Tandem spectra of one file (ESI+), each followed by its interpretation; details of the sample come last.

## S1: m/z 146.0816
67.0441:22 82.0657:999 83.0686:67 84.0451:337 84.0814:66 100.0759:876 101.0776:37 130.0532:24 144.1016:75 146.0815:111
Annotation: C6H12NO3+; most likely C6H11NO3 as [M+H]+. No structure assigned. Confidence 0.97. RT 0.3 min.
Fragment ions: 82.0657 C5H8N+; 84.0451 C4H6NO+; 84.0814 C5H10N+; 100.0759 C5H10NO+; 146.0815 C6H12NO3+ precursor
Chance of each structure for C6H11NO3 [M+H]+: CN1CC(O)CC1C(=O)O, p=0.30; O=C(O)C1CCC(O)CN1, p=0.09; other, p=0.61

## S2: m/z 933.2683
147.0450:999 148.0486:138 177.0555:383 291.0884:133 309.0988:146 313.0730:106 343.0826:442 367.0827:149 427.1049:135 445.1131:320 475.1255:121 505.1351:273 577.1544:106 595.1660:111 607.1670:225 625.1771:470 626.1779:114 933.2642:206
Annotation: C43H48O23, [M+H]+: COc1cc(-c2cc(=O)c3c(O)c(C4OC(CO)C(O)C(OC5OC(CO)C(O)C(O)C5OC5OC(CO)C(O)C(O)C5O)C4OC(=O)C=Cc4ccc(O)cc4)c(O)cc3o2)ccc1O or an isomer (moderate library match). RT 3.5 min.
Fragment ions: 147.0450 C9H7O2+; 291.0884 C15H15O6+; 309.0988 C15H17O7+; 313.0730 C17H13O6+; 343.0826 C18H15O7+; 367.0827 C20H15O7+; 427.1049 C22H19O9+; 445.1131 C22H21O10+; 475.1255 C23H23O11+; 505.1351 C24H25O12+; 607.1670 C28H31O15+; 625.1771 C28H33O16+; 933.2642 C43H49O23+ precursor

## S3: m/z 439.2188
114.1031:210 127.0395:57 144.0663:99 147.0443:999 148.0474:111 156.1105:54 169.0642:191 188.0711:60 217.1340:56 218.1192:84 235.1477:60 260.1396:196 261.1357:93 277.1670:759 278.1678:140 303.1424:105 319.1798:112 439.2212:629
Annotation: C20H31N4O7+; most likely C20H30N4O7 as [M+H]+. No structure assigned. Confidence 0.97. RT 0.9 min.
Fragment ions: 114.1031 C5H12N3+; 127.0395 C6H7O3+; 144.0663 C6H10NO3+; 147.0443 C9H7O2+; 169.0642 C10H7N3+•; 188.0711 C11H10NO2+; 217.1340 C13H17N2O+; 218.1192 C13H16NO2+; 235.1477 C18H19+; 260.1396 C14H18N3O2+; 261.1357 C13H17N4O2+; 277.1670 C14H21N4O2+; 303.1424 C12H21N3O6+•; 319.1798 C18H25NO4+•; 439.2212 C20H31N4O7+ precursor
Chance of each structure for C20H30N4O7 [M+H]+: N=C(NCCCCNC(=O)C=Cc1ccc(O)cc1)NC1OC(CO)C(O)C(O)C1O (in silico), p=0.15; other, p=0.85

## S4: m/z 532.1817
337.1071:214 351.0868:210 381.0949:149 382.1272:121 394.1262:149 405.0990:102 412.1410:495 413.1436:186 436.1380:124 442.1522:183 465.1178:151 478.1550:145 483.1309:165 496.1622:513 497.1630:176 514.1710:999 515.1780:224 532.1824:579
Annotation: C26H30NO11+; most likely C26H29NO11 as [M+H]+. No structure assigned. Confidence 0.96. RT 3.7 min.
Fragment ions: 337.1071 C20H17O5+; 351.0868 C20H15O6+; 382.1272 C18H22O9+•; 394.1262 C19H22O9+•; 405.0990 C23H17O7+; 412.1410 C22H22NO7+; 442.1522 C23H24NO8+; 465.1178 C25H21O9+; 483.1309 C25H23O10+; 496.1622 C26H26NO9+; 514.1710 C26H28NO10+; 515.1780 C26H29NO10+•; 532.1824 C26H30NO11+ precursor

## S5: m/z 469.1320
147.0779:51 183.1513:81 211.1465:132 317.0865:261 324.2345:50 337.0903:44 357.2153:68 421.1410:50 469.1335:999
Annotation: C19H26NaO12+; most likely C19H26O12 as [M+Na]+. No structure assigned. Confidence 0.93. RT 3.3 min.
Fragment ions: 147.0779 C8H12NaO+; 337.0903 C14H18NaO8+; 469.1335 C19H26NaO12+ precursor

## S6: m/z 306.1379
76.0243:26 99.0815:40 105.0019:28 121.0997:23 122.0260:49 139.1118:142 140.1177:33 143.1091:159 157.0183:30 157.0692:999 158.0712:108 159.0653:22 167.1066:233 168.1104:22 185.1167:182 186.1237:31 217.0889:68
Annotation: Composition C13H24NO5S+; not identified further. Confidence 0.93. RT 3.9 min.
Fragment ions: 99.0815 C6H11O+; 139.1118 C9H15O+; 157.0692 C8H13OS+; 167.1066 C10H15O2+; 185.1167 C10H17O3+; 217.0889 C10H17O3S+

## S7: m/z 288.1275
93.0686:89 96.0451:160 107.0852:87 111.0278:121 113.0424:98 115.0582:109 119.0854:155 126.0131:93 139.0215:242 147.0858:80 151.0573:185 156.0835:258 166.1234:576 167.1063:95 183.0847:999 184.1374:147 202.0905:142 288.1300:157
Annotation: Composition C13H22NO4S+; not identified further. Class: Carboxylic acids and derivatives. Confidence 0.94. RT 4.0 min.
Fragment ions: 96.0451 C5H6NO+; 107.0852 C8H11+; 113.0424 C6H9S+; 115.0582 C6H11S+; 119.0854 C9H11+; 139.0215 C7H7OS+; 151.0573 C9H11S+; 166.1234 C10H16NO+; 167.1063 C10H15O2+; 183.0847 C10H15OS+; 202.0905 C9H16NO2S+; 288.1300 C13H22NO4S+ precursor

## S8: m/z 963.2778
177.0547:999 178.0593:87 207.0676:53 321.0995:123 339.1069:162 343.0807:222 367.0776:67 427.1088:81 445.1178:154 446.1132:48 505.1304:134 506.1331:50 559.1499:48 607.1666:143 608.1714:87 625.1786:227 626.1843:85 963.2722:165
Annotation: [M+H]+ of C44H50O24; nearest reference COc1cc(C=CC(=O)OC2C(c3c(O)cc4oc(-c5ccc(O)c(OC)c5)cc(=O)c4c3O)OC(CO)C(O)C2OC2OC(CO)C(O)C(O)C2OC2OC(CO)C(O)C(O)C2O)ccc1O, or a close isomer. RT 3.5 min.
Fragment ions: 177.0547 C10H9O3+; 321.0995 C16H17O7+; 339.1069 C16H19O8+; 343.0807 C18H15O7+; 427.1088 C15H23O14+; 445.1178 C15H25O15+; 505.1304 C31H21O7+; 559.1499 C20H31O18+; 607.1666 C28H31O15+; 625.1786 C28H33O16+; 963.2722 C44H51O24+ precursor

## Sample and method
Source given for the study: food metagenome
Instrument: maXis
Study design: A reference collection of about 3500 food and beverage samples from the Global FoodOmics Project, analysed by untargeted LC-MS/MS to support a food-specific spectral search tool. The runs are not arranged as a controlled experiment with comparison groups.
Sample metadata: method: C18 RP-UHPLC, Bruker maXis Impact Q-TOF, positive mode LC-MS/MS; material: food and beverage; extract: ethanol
Project: Global Foodomics dataset 3500
Keywords: food
